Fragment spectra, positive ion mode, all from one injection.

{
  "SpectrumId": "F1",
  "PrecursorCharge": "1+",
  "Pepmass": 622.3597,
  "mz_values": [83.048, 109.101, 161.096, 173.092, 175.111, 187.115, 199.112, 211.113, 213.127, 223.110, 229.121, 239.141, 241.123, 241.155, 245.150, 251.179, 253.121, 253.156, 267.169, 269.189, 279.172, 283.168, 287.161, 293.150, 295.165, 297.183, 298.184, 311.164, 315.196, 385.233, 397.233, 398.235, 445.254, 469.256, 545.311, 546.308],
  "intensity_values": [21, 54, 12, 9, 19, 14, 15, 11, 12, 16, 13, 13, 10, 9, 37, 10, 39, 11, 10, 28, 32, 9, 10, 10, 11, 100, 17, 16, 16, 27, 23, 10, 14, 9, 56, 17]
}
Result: Ion C33H52NO10+, likely [M+NH4]+ of C33H48O10; structure open. It comes off at 7.3 min.
Peak formulas, by exact mass: 83.048: C5H7O+ | 109.101: C8H13+ | 161.096: C11H13O+ | 175.111: C12H15O+ | 199.112: C14H15O+ | 211.113: C15H15O+ | 213.127: C15H17O+ | 223.110: C16H15O+ | 229.121: C15H17O2+ | 239.141: C17H19O+ | 241.123: C16H17O2+ | 245.150: C16H21O2+ | 251.179: C19H23+ | 253.121: C17H17O2+ | 253.156: C18H21O+ | 269.189: C19H25O+ | 279.172: C20H23O+ | 283.168: C19H23O2+ | 287.161: C18H23O3+ | 293.150: C20H21O2+ | 297.183: C20H25O2+ | 311.164: C20H23O3+ | 315.196: C20H27O3+ | 385.233: C24H33O4+ | 397.233: C25H33O4+ | 445.254: C26H37O6+ | 545.311: C31H45O8+ (C2H7NO2 lost) | 546.308: C30H44NO8+ (C3H8O2 lost)

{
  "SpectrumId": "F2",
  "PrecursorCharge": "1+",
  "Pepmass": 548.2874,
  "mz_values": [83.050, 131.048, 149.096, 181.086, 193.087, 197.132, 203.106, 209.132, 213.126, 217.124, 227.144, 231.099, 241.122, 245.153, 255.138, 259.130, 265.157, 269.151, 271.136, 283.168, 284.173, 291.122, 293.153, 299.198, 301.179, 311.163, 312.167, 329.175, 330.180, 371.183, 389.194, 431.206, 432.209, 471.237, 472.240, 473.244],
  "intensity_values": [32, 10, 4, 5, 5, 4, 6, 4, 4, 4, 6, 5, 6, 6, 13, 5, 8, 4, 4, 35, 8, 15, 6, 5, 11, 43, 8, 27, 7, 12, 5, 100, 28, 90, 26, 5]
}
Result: Ion C29H42NO9+, likely [M+NH4]+ of C29H38O9; structure open. It comes off at 7.4 min.
Peak formulas, by exact mass: 83.050: C5H7O+ | 131.048: C9H7O+ | 149.096: C10H13O+ | 181.086: C10H13O3+ | 193.087: C11H13O3+ | 197.132: C15H17+ | 203.106: C13H15O2+ | 209.132: C16H17+ | 217.124: C14H17O2+ | 227.144: C16H19O+ | 231.099: C14H15O3+ | 241.122: C16H17O2+ | 245.153: C16H21O2+ | 255.138: C17H19O2+ | 259.130: C16H19O3+ | 265.157: C19H21O+ | 269.151: C18H21O2+ | 283.168: C19H23O2+ | 291.122: C16H19O5+ | 293.153: C20H21O2+ | 299.198: C20H27O2+ | 301.179: C19H25O3+ | 311.163: C20H23O3+ | 329.175: C20H25O4+ | 371.183: C22H27O5+ | 389.194: C22H29O6+ | 431.206: C24H31O7+ | 471.237: C27H35O7+ (C2H7NO2 lost)
Chance of each structure for C29H38O9 [M+NH4]+: CC=C(C)C(=O)OC1C(OC(C)=O)C(C)=CC23OC2(CC(C)C3=O)C(=O)C(C)C(OC(C)=O)C2C1C2(C)C, p=0.14 | something else, p=0.86

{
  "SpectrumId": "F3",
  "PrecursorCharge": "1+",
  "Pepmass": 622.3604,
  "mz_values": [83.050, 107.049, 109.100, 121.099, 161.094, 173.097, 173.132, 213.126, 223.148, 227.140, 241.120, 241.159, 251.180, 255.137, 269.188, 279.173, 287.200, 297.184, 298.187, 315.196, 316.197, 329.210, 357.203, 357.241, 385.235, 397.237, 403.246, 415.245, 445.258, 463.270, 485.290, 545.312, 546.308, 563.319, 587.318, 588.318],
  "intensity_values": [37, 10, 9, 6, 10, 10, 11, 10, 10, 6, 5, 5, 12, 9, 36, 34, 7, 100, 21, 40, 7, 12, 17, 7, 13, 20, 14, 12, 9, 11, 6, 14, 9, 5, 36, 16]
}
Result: Ion C33H52NO10+, likely [M+NH4]+ of C33H48O10; structure open. It comes off at 7.7 min.
Peak formulas, by exact mass: 83.050: C5H7O+ | 107.049: C7H7O+ | 109.100: C8H13+ | 121.099: C9H13+ | 161.094: C11H13O+ | 173.097: C12H13O+ | 173.132: C13H17+ | 213.126: C15H17O+ | 223.148: C17H19+ | 241.120: C16H17O2+ | 241.159: C17H21O+ | 251.180: C19H23+ | 255.137: C17H19O2+ | 269.188: C19H25O+ | 279.173: C20H23O+ | 287.200: C19H27O2+ | 297.184: C20H25O2+ | 315.196: C20H27O3+ | 329.210: C21H29O3+ | 357.203: C22H29O4+ | 357.241: C23H33O3+ | 385.235: C24H33O4+ | 397.237: C25H33O4+ | 403.246: C24H35O5+ | 415.245: C25H35O5+ | 445.258: C26H37O6+ | 463.270: C26H39O7+ | 485.290: C29H41O6+ | 545.312: C31H45O8+ (C2H7NO2 lost) | 546.308: C30H44NO8+ (C3H8O2 lost) | 563.319: C31H47O9+ (C2H5NO lost) | 587.318: C33H47O9+ (H2O + NH3 lost)

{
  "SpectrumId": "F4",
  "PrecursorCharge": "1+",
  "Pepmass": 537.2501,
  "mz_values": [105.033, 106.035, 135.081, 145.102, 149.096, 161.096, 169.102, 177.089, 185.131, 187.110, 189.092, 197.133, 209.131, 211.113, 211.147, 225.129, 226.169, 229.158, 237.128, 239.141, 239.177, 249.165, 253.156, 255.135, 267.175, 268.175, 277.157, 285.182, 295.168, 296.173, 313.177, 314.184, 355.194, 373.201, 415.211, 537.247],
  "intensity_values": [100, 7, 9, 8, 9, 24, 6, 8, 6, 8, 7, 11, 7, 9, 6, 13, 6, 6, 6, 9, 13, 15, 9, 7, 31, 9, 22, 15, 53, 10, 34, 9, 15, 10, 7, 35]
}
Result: Composition C31H37O8+; not identified further. It comes off at 7.4 min.
Peak formulas, by exact mass: 105.033: C7H5O+ | 135.081: C9H11O+ | 145.102: C11H13+ | 149.096: C10H13O+ | 161.096: C11H13O+ | 169.102: C13H13+ | 177.089: C11H13O2+ | 185.131: C14H17+ | 187.110: C13H15O+ | 189.092: C12H13O2+ | 197.133: C15H17+ | 209.131: C16H17+ | 211.113: C15H15O+ | 211.147: C16H19+ | 225.129: C16H17O+ | 229.158: C16H21O+ | 237.128: C17H17O+ | 239.141: C17H19O+ | 239.177: C18H23+ | 249.165: C19H21+ | 253.156: C18H21O+ | 255.135: C17H19O2+ | 267.175: C19H23O+ | 277.157: C20H21O+ | 285.182: C19H25O2+ | 295.168: C20H23O2+ | 313.177: C20H25O3+ | 373.201: C22H29O5+ | 415.211: C24H31O6+ | 537.247: C31H37O8+ precursor

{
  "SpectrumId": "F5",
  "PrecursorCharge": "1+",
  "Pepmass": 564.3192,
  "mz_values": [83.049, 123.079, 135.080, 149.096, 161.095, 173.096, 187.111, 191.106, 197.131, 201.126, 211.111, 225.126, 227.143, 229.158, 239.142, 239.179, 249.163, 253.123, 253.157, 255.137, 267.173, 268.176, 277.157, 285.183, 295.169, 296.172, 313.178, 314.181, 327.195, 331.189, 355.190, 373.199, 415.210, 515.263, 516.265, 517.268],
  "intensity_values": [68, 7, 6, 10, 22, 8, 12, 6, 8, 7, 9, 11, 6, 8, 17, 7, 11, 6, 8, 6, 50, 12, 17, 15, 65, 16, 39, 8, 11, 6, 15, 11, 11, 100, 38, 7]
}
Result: Ion C30H46NO9+, likely [M+NH4]+ of C30H42O9; structure open. Likely class: Prenol lipids. It comes off at 7.1 min.
Peak formulas, by exact mass: 83.049: C5H7O+ | 123.079: C8H11O+ | 135.080: C9H11O+ | 149.096: C10H13O+ | 161.095: C11H13O+ | 173.096: C12H13O+ | 187.111: C13H15O+ | 191.106: C12H15O2+ | 197.131: C15H17+ | 201.126: C14H17O+ | 211.111: C15H15O+ | 225.126: C16H17O+ | 227.143: C16H19O+ | 229.158: C16H21O+ | 239.142: C17H19O+ | 239.179: C18H23+ | 249.163: C19H21+ | 253.123: C17H17O2+ | 253.157: C18H21O+ | 255.137: C17H19O2+ | 267.173: C19H23O+ | 277.157: C20H21O+ | 285.183: C19H25O2+ | 295.169: C20H23O2+ | 313.178: C20H25O3+ | 327.195: C21H27O3+ | 331.189: C20H27O4+ | 355.190: C22H27O4+ | 373.199: C22H29O5+ | 415.210: C24H31O6+ | 515.263: C29H39O8+ (CH7NO lost)
Chance of each structure for C30H42O9 [M+NH4]+: CC=C(C)C(=O)OC1C(C)=CC23OC2(CC(C)C3OC(C)=O)C(=O)C(C)C(OC(C)=O)C2C(C1OC)C2(C)C, p=0.12 | CC=C(C)C(=O)OC1C(C)C(=O)C23CC(C)C(OC(C)=O)C2(C=C(C)C(OC(C)=O)C(OC)C2C1C2(C)C)O3 (in silico), p=0.05 | something else, p=0.83

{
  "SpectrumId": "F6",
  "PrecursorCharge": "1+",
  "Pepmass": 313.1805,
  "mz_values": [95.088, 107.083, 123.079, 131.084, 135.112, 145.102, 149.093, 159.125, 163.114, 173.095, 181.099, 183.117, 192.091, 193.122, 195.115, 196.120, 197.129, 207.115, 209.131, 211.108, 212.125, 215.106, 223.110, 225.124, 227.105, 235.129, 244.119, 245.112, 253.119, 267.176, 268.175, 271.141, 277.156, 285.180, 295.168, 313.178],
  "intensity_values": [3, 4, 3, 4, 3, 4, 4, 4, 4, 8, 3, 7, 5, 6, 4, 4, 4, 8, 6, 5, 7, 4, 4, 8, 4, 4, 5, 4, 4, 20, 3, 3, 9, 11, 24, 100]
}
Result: Composition C20H25O3+; not identified further. Possibly formed in the source. It comes off at 7.3 min.
Peak formulas, by exact mass: 123.079: C8H11O+ | 131.084: C10H11+ | 145.102: C11H13+ | 173.095: C12H13O+ | 181.099: C14H13+ | 183.117: C14H15+ | 193.122: C12H17O2+ | 195.115: C15H15+ | 207.115: C16H15+ | 209.131: C16H17+ | 215.106: C14H15O2+ (C6H10O lost) | 223.110: C16H15O+ (C4H10O2 lost) | 227.105: C15H15O2+ (C5H10O lost) | 267.176: C19H23O+ (CH2O2 lost) | 277.156: C20H21O+ (2 H2O lost) | 295.168: C20H23O2+ (H2O lost) | 313.178: C20H25O3+ precursor

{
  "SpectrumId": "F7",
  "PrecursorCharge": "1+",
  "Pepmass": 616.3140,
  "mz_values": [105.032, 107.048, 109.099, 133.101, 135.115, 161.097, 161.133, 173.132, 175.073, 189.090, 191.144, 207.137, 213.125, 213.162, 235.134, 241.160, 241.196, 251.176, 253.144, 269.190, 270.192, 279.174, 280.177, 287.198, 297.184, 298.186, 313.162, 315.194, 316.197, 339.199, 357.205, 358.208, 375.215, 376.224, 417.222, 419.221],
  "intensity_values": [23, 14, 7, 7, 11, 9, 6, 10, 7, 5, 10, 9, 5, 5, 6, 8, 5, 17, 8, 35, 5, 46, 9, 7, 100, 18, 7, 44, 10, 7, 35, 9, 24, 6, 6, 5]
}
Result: Ion C33H46NO10+, likely [M+NH4]+ of C33H42O10; structure open. It comes off at 7.3 min.
Peak formulas, by exact mass: 105.032: C7H5O+ | 107.048: C7H7O+ | 109.099: C8H13+ | 133.101: C10H13+ | 135.115: C10H15+ | 161.097: C11H13O+ | 161.133: C12H17+ | 173.132: C13H17+ | 175.073: C11H11O2+ | 189.090: C12H13O2+ | 191.144: C13H19O+ | 207.137: C13H19O2+ | 213.125: C15H17O+ | 213.162: C16H21+ | 235.134: C14H19O3+ | 241.160: C17H21O+ | 241.196: C18H25+ | 251.176: C19H23+ | 253.144: C14H21O4+ | 269.190: C19H25O+ | 279.174: C20H23O+ | 287.198: C19H27O2+ | 297.184: C20H25O2+ | 313.162: C16H25O6+ | 315.194: C20H27O3+ | 357.205: C22H29O4+ | 375.215: C22H31O5+ | 417.222: C24H33O6+ | 419.221: C27H31O4+

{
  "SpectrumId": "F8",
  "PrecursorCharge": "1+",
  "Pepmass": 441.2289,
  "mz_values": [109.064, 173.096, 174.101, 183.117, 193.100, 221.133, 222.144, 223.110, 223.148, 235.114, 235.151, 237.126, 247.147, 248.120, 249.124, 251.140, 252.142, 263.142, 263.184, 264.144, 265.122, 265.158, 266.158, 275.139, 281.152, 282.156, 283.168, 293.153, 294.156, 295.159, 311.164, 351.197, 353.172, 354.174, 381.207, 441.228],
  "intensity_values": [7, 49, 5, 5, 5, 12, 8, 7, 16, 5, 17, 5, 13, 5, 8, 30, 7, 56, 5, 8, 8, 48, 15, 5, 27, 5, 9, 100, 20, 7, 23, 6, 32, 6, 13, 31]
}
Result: Composition C26H33O6+; not identified further. It comes off at 7.7 min.
Peak formulas, by exact mass: 109.064: C7H9O+ | 173.096: C12H13O+ | 183.117: C14H15+ | 193.100: C15H13+ | 221.133: C17H17+ | 223.110: C16H15O+ | 223.148: C17H19+ | 235.114: C17H15O+ | 235.151: C11H23O5+ | 237.126: C17H17O+ | 247.147: C19H19+ | 249.124: C18H17O+ | 251.140: C18H19O+ | 263.142: C19H19O+ | 265.122: C18H17O2+ | 265.158: C19H21O+ | 281.152: C19H21O2+ | 283.168: C19H23O2+ | 293.153: C20H21O2+ | 311.164: C20H23O3+ | 351.197: C23H27O3+ (C3H6O3 lost) | 353.172: C22H25O4+ (C4H8O2 lost) | 381.207: C24H29O4+ (C2H4O2 lost) | 441.228: C26H33O6+ precursor

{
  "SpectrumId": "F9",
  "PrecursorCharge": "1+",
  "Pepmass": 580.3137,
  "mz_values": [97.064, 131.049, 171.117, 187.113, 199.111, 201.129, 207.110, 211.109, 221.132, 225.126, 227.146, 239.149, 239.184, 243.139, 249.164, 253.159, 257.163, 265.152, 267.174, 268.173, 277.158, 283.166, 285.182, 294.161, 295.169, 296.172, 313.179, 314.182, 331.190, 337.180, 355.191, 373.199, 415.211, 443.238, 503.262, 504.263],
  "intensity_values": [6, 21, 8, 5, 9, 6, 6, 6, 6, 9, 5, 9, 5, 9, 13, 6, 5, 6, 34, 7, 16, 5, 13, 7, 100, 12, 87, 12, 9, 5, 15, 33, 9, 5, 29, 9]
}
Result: Ion C30H46NO10+, likely [M+NH4]+ of C30H42O10; structure open. It comes off at 7.6 min.
Peak formulas, by exact mass: 97.064: C6H9O+ | 131.049: C9H7O+ | 171.117: C13H15+ | 187.113: C13H15O+ | 199.111: C14H15O+ | 201.129: C14H17O+ | 211.109: C15H15O+ | 221.132: C17H17+ | 225.126: C16H17O+ | 239.149: C10H23O6+ | 243.139: C16H19O2+ | 249.164: C19H21+ | 253.159: C18H21O+ | 267.174: C19H23O+ | 268.173: C11H26NO6+ | 277.158: C20H21O+ | 283.166: C19H23O2+ | 285.182: C19H25O2+ | 295.169: C20H23O2+ | 313.179: C20H25O3+ | 331.190: C20H27O4+ | 355.191: C22H27O4+ | 373.199: C22H29O5+ | 415.211: C24H31O6+ | 443.238: C26H35O6+ | 503.262: C28H39O8+ (C2H7NO2 lost)

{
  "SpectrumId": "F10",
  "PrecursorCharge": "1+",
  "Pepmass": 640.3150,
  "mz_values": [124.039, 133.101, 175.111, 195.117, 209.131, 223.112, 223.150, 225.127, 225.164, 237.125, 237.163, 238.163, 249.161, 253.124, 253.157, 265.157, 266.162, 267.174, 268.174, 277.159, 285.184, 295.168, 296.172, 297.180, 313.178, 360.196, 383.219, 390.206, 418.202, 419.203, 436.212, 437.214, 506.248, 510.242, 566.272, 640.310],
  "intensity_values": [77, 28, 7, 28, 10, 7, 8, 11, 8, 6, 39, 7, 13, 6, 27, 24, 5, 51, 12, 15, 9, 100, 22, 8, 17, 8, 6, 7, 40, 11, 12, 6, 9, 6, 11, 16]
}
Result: Ion C35H46NO10+, likely [M+H]+ of C35H45NO10; structure open. Likely class: Carboxylic acids and derivatives. It comes off at 7.6 min.
Peak formulas, by exact mass: 124.039: C6H6NO2+ | 133.101: C10H13+ | 175.111: C12H15O+ | 195.117: C15H15+ | 209.131: C16H17+ | 223.112: C16H15O+ | 223.150: C17H19+ | 225.127: C16H17O+ | 225.164: C17H21+ | 237.125: C17H17O+ | 237.163: C18H21+ | 238.163: C10H24NO5+ | 249.161: C19H21+ | 253.124: C17H17O2+ | 253.157: C18H21O+ | 265.157: C19H21O+ | 267.174: C19H23O+ | 268.174: C11H26NO6+ | 277.159: C20H21O+ | 285.184: C19H25O2+ | 295.168: C20H23O2+ | 313.178: C20H25O3+ | 360.196: C24H26NO2+ | 383.219: C24H31O4+ | 390.206: C25H28NO3+ | 506.248: C30H36NO6+ | 510.242: C29H36NO7+ | 566.272: C32H40NO8+ (C3H6O2 lost) | 640.310: C35H46NO10+ precursor

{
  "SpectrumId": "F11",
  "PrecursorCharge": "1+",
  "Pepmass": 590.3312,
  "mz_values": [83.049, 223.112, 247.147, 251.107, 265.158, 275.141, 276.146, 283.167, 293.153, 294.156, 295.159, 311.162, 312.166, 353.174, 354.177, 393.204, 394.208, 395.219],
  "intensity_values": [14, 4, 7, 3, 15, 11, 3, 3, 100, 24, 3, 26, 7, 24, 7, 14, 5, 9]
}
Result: Ion C32H48NO9+, likely [M+NH4]+ of C32H44O9; structure open. Likely class: Prenol lipids. It comes off at 7.3 min.
Peak formulas, by exact mass: 83.049: C5H7O+ | 223.112: C16H15O+ | 247.147: C19H19+ | 265.158: C19H21O+ | 275.141: C20H19O+ | 293.153: C20H21O2+ | 311.162: C20H23O3+ | 353.174: C22H25O4+ | 395.219: C25H31O4+

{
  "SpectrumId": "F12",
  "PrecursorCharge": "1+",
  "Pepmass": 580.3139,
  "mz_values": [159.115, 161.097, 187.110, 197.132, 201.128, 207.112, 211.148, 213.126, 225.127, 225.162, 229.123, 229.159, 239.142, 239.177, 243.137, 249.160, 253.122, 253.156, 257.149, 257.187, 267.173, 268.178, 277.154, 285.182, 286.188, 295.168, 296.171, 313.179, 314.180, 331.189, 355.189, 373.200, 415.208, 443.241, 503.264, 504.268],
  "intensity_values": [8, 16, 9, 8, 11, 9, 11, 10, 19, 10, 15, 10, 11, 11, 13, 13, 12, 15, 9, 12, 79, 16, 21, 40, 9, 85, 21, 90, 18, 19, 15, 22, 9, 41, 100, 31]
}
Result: Composition C30H46NO10+; not identified further. Likely class: Prenol lipids. It comes off at 7.2 min.
Peak formulas, by exact mass: 159.115: C12H15+ | 161.097: C11H13O+ | 187.110: C13H15O+ | 197.132: C15H17+ | 201.128: C14H17O+ | 211.148: C16H19+ | 213.126: C15H17O+ | 225.127: C16H17O+ | 225.162: C17H21+ | 229.123: C15H17O2+ | 229.159: C16H21O+ | 239.142: C17H19O+ | 239.177: C18H23+ | 243.137: C16H19O2+ | 249.160: C19H21+ | 253.122: C17H17O2+ | 253.156: C18H21O+ | 257.187: C18H25O+ | 267.173: C19H23O+ | 285.182: C19H25O2+ | 295.168: C20H23O2+ | 313.179: C20H25O3+ | 331.189: C20H27O4+ | 355.189: C22H27O4+ | 373.200: C22H29O5+ | 415.208: C24H31O6+ | 443.241: C26H35O6+ | 503.264: C28H39O8+ (C2H7NO2 lost)

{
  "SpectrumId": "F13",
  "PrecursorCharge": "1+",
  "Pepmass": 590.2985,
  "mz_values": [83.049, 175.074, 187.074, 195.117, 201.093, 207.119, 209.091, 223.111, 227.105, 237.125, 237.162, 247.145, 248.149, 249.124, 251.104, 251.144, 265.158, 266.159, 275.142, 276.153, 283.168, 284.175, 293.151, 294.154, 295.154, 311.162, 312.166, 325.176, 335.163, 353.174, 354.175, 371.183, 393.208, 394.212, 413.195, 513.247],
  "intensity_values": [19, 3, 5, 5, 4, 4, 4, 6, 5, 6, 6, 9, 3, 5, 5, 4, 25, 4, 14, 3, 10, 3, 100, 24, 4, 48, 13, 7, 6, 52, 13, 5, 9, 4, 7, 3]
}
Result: Ion C31H44NO10+, likely [M+NH4]+ of C31H40O10; structure open. Likely class: Prenol lipids. It comes off at 7.0 min.
Peak formulas, by exact mass: 83.049: C5H7O+ | 187.074: C12H11O2+ | 195.117: C15H15+ | 223.111: C16H15O+ | 227.105: C15H15O2+ | 237.125: C17H17O+ | 237.162: C18H21+ | 247.145: C19H19+ | 249.124: C18H17O+ | 251.104: C17H15O2+ | 251.144: C18H19O+ | 265.158: C19H21O+ | 275.142: C20H19O+ | 283.168: C19H23O2+ | 293.151: C20H21O2+ | 311.162: C20H23O3+ | 325.176: C21H25O3+ | 335.163: C22H23O3+ | 353.174: C22H25O4+ | 371.183: C22H27O5+ | 413.195: C24H29O6+

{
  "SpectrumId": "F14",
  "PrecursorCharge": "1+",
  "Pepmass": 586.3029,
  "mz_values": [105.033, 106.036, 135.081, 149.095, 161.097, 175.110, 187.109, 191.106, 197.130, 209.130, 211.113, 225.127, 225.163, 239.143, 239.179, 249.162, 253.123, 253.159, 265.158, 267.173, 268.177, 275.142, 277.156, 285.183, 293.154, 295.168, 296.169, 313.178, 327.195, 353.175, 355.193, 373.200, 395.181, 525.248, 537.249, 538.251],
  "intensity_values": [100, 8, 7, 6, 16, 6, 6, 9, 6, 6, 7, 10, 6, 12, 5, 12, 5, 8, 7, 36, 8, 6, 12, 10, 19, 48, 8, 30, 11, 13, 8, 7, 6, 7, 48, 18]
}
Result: Ion C32H44NO9+, likely [M+NH4]+ of C32H40O9; structure open. It comes off at 7.4 min.
Peak formulas, by exact mass: 105.033: C7H5O+ | 135.081: C9H11O+ | 149.095: C10H13O+ | 161.097: C11H13O+ | 175.110: C12H15O+ | 187.109: C13H15O+ | 191.106: C12H15O2+ | 197.130: C15H17+ | 209.130: C16H17+ | 211.113: C15H15O+ | 225.127: C16H17O+ | 225.163: C17H21+ | 239.143: C17H19O+ | 239.179: C18H23+ | 249.162: C19H21+ | 253.123: C17H17O2+ | 253.159: C18H21O+ | 265.158: C19H21O+ | 267.173: C19H23O+ | 275.142: C20H19O+ | 277.156: C20H21O+ | 285.183: C19H25O2+ | 293.154: C20H21O2+ | 295.168: C20H23O2+ | 313.178: C20H25O3+ | 327.195: C21H27O3+ | 353.175: C22H25O4+ | 373.200: C22H29O5+ | 395.181: C24H27O5+ | 525.248: C30H37O8+ (C2H7NO lost) | 537.249: C31H37O8+ (CH7NO lost)

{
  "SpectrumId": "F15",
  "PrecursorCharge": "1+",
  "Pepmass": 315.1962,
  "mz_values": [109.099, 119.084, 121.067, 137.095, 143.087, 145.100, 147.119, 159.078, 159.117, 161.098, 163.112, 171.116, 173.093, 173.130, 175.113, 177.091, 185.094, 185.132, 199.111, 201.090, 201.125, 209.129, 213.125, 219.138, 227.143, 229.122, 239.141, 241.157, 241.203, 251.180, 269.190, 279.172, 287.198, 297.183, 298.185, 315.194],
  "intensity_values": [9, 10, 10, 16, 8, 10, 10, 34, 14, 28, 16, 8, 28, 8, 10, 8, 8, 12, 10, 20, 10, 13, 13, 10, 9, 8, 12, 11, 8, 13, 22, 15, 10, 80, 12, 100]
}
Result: Composition C20H27O3+; not identified further. It comes off at 7.9 min.
Peak formulas, by exact mass: 109.099: C8H13+ | 119.084: C9H11+ | 137.095: C9H13O+ | 145.100: C11H13+ | 159.117: C12H15+ | 161.098: C11H13O+ | 163.112: C11H15O+ | 171.116: C13H15+ | 173.130: C13H17+ | 175.113: C12H15O+ | 177.091: C11H13O2+ | 185.094: C13H13O+ | 185.132: C14H17+ | 199.111: C14H15O+ | 201.090: C13H13O2+ | 201.125: C14H17O+ | 213.125: C15H17O+ | 219.138: C14H19O2+ (C6H8O lost) | 227.143: C16H19O+ (C4H8O2 lost) | 229.122: C15H17O2+ (C5H10O lost) | 239.141: C17H19O+ (C3H8O2 lost) | 241.157: C17H21O+ (C3H6O2 lost) | 251.180: C19H23+ (CH2O2 + H2O lost) | 269.190: C19H25O+ (CH2O2 lost) | 279.172: C20H23O+ (2 H2O lost) | 287.198: C19H27O2+ (CO lost) | 297.183: C20H25O2+ (H2O lost) | 315.194: C20H27O3+ precursor

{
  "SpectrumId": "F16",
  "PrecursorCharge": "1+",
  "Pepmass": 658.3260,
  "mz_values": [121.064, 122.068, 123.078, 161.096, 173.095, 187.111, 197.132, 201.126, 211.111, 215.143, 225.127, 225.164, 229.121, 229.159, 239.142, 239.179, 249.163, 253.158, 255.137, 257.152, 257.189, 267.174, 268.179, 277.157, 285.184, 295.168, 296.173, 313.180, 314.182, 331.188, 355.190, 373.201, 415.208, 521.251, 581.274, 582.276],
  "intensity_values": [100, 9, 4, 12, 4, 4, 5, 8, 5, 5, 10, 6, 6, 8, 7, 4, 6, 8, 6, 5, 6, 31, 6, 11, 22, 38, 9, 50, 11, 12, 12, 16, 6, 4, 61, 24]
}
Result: Ion C35H48NO11+, likely [M+NH4]+ of C35H44O11; structure open. It comes off at 7.6 min.
Peak formulas, by exact mass: 121.064: C8H9O+ | 161.096: C11H13O+ | 173.095: C12H13O+ | 187.111: C13H15O+ | 197.132: C15H17+ | 201.126: C14H17O+ | 211.111: C15H15O+ | 215.143: C15H19O+ | 225.127: C16H17O+ | 225.164: C17H21+ | 229.121: C15H17O2+ | 229.159: C16H21O+ | 239.142: C17H19O+ | 239.179: C18H23+ | 249.163: C19H21+ | 253.158: C18H21O+ | 255.137: C17H19O2+ | 257.152: C17H21O2+ | 257.189: C18H25O+ | 267.174: C19H23O+ | 277.157: C20H21O+ | 285.184: C19H25O2+ | 295.168: C20H23O2+ | 313.180: C20H25O3+ | 331.188: C20H27O4+ | 355.190: C22H27O4+ | 373.201: C22H29O5+ | 415.208: C24H31O6+ | 521.251: C31H37O7+ | 581.274: C33H41O9+ (C2H7NO2 lost)

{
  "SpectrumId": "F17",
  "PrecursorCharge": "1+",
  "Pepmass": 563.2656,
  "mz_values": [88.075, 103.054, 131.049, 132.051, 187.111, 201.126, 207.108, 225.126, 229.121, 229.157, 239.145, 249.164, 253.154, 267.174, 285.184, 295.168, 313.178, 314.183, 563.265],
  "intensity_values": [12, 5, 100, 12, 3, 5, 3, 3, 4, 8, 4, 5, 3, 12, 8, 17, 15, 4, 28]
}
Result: Composition C33H39O8+; not identified further. It comes off at 7.5 min.
Peak formulas, by exact mass: 103.054: C8H7+ | 131.049: C9H7O+ | 201.126: C14H17O+ | 229.121: C15H17O2+ | 229.157: C16H21O+ | 239.145: C17H19O+ | 249.164: C19H21+ | 267.174: C19H23O+ | 285.184: C19H25O2+ | 295.168: C20H23O2+ | 313.178: C20H25O3+ | 563.265: C33H39O8+ precursor

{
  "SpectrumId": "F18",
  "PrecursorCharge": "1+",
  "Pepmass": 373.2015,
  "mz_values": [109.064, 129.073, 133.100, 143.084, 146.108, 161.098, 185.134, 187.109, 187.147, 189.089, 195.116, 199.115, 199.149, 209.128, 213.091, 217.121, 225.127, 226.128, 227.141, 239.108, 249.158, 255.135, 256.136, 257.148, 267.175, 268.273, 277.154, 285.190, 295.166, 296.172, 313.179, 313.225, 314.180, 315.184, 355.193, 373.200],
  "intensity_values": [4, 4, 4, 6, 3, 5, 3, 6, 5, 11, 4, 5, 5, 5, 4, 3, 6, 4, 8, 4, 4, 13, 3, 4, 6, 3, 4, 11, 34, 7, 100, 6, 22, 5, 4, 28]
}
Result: Composition C22H29O5+; not identified further. It comes off at 7.6 min.
Peak formulas, by exact mass: 133.100: C10H13+ | 143.084: C11H11+ | 187.147: C14H19+ | 189.089: C12H13O2+ | 195.116: C15H15+ | 199.149: C15H19+ | 225.127: C16H17O+ | 227.141: C16H19O+ | 255.135: C17H19O2+ | 267.175: C19H23O+ | 295.166: C20H23O2+ (C2H6O3 lost) | 313.179: C20H25O3+ (C2H4O2 lost) | 373.200: C22H29O5+ precursor

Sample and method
Acquired on: Maxis II q-TOF
Preparation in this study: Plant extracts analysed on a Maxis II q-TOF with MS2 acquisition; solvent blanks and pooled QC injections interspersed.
Run type: pooled QC
Title: Various plant parts
